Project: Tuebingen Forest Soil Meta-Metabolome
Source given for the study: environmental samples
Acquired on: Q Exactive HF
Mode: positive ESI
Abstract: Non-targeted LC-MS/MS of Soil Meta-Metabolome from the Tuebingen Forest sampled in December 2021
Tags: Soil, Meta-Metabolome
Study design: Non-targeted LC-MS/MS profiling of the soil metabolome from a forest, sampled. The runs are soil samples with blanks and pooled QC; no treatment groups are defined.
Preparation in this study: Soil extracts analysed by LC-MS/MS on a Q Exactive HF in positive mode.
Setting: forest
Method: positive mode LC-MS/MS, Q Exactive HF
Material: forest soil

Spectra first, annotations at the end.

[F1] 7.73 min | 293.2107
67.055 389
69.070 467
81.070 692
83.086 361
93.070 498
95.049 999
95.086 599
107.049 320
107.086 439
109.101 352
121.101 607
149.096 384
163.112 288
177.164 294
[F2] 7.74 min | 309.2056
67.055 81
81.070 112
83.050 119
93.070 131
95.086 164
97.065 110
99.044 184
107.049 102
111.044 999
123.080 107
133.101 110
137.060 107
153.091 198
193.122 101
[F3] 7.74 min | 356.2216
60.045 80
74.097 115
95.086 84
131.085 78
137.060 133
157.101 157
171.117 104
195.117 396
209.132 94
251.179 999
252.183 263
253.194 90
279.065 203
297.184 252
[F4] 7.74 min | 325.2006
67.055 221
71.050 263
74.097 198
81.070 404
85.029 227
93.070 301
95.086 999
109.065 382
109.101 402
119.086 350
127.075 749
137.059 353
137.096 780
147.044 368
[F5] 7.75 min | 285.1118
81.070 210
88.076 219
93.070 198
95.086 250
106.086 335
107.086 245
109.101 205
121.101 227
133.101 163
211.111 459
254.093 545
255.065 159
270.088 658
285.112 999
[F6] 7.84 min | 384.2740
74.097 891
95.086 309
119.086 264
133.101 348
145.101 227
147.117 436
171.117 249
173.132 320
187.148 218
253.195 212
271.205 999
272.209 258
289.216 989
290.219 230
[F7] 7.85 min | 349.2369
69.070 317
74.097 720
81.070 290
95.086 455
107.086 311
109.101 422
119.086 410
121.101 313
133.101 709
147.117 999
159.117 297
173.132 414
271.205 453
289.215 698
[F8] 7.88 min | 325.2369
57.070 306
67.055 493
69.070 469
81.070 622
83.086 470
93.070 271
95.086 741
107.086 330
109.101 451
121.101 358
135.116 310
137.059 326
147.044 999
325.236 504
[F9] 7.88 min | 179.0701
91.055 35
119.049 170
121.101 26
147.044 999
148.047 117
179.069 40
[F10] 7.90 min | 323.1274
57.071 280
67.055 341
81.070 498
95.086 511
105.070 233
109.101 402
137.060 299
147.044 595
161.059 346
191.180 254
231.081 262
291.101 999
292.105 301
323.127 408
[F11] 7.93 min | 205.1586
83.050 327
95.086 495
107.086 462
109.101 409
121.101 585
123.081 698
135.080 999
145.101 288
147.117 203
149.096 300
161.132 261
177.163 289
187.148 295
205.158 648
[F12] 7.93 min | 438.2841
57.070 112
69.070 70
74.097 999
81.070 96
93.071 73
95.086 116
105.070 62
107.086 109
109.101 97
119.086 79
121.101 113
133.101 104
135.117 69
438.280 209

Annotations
F1 (293.2107): The ion is C18H29O3+.
Peak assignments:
67.055 C5H7+
69.070 C5H9+
81.070 C6H9+
83.086 C6H11+
93.070 C7H9+
95.049 C6H7O+
95.086 C7H11+
107.049 C7H7O+
107.086 C8H11+
109.101 C8H13+
163.112 C11H15O+
177.164 C13H21+
F2 (309.2056): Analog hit: FA 18:3;O2 | [M+H-H2O]+ | delta +15.9949 | +O. That gives C18H29O4+. The scaffold is a hypothesis.
Peak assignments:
67.055 C5H7+
81.070 C6H9+
83.050 C5H7O+
93.070 C7H9+
95.086 C7H11+
97.065 C6H9O+
99.044 C5H7O2+
107.049 C7H7O+
111.044 C6H7O2+
123.080 C8H11O+
137.060 C8H9O2+
153.091 C9H13O2+
193.122 C12H17O2+
F3 (356.2216): The ion is C22H30NO3+.
Peak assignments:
60.045 C2H6NO+
74.097 C4H12N+
95.086 C7H11+
137.060 C8H9O2+
157.101 C12H13+
195.117 C15H15+
209.132 C16H17+
251.179 C19H23+
297.184 C20H25O2+
F4 (325.2006): The ion is C18H29O5+.
Peak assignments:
67.055 C5H7+
71.050 C4H7O+
81.070 C6H9+
85.029 C4H5O2+
93.070 C7H9+
95.086 C7H11+
109.065 C7H9O+
109.101 C8H13+
119.086 C9H11+
127.075 C7H11O2+
137.059 C8H9O2+
137.096 C9H13O+
147.044 C9H7O2+
F5 (285.1118): Ion C17H17O4+, likely [M+H]+ of C17H16O4; structure open.
Peak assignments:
81.070 C6H9+
93.070 C7H9+
95.086 C7H11+
107.086 C8H11+
211.111 C15H15O+
254.093 C16H14O3+•
255.065 C15H11O4+
270.088 C16H14O4+•
285.112 C17H17O4+ (precursor)
F6 (384.2740): The ion is C21H38NO5+.
Peak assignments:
95.086 C7H11+
119.086 C9H11+
187.148 C14H19+
253.195 C19H25+
271.205 C19H27O+
289.216 C19H29O2+
F7 (349.2369): The ion is C21H33O4+.
Peak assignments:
69.070 C5H9+
81.070 C6H9+
95.086 C7H11+
107.086 C8H11+
109.101 C8H13+
119.086 C9H11+
271.205 C19H27O+
F8 (325.2369): The ion is C19H33O4+.
Peak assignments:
57.070 C4H9+
67.055 C5H7+
69.070 C5H9+
81.070 C6H9+
83.086 C6H11+
93.070 C7H9+
95.086 C7H11+
107.086 C8H11+
109.101 C8H13+
137.059 C8H9O2+
147.044 C9H7O2+
325.236 C19H33O4+ (precursor)
F9 (179.0701): The ion is C10H11O3+.
Peak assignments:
119.049 C8H7O+
147.044 C9H7O2+
179.069 C10H11O3+ (precursor)
F10 (323.1274): The ion is C20H19O4+.
Peak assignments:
57.071 C4H9+
67.055 C5H7+
81.070 C6H9+
95.086 C7H11+
105.070 C8H9+
109.101 C8H13+
137.060 C8H9O2+
147.044 C9H7O2+
161.059 C10H9O2+
231.081 C17H11O+
291.101 C19H15O3+
323.127 C20H19O4+ (precursor)
F11 (205.1586): The ion is C14H21O+.
Peak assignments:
83.050 C5H7O+
95.086 C7H11+
107.086 C8H11+
109.101 C8H13+
123.081 C8H11O+
135.080 C9H11O+
161.132 C12H17+
177.163 C13H21+
187.148 C14H19+
205.158 C14H21O+ (precursor)
F12 (438.2841): The ion is C24H40NO6+.
Peak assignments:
57.070 C4H9+
69.070 C5H9+
81.070 C6H9+
93.071 C7H9+
95.086 C7H11+
105.070 C8H9+
107.086 C8H11+
109.101 C8H13+
119.086 C9H11+
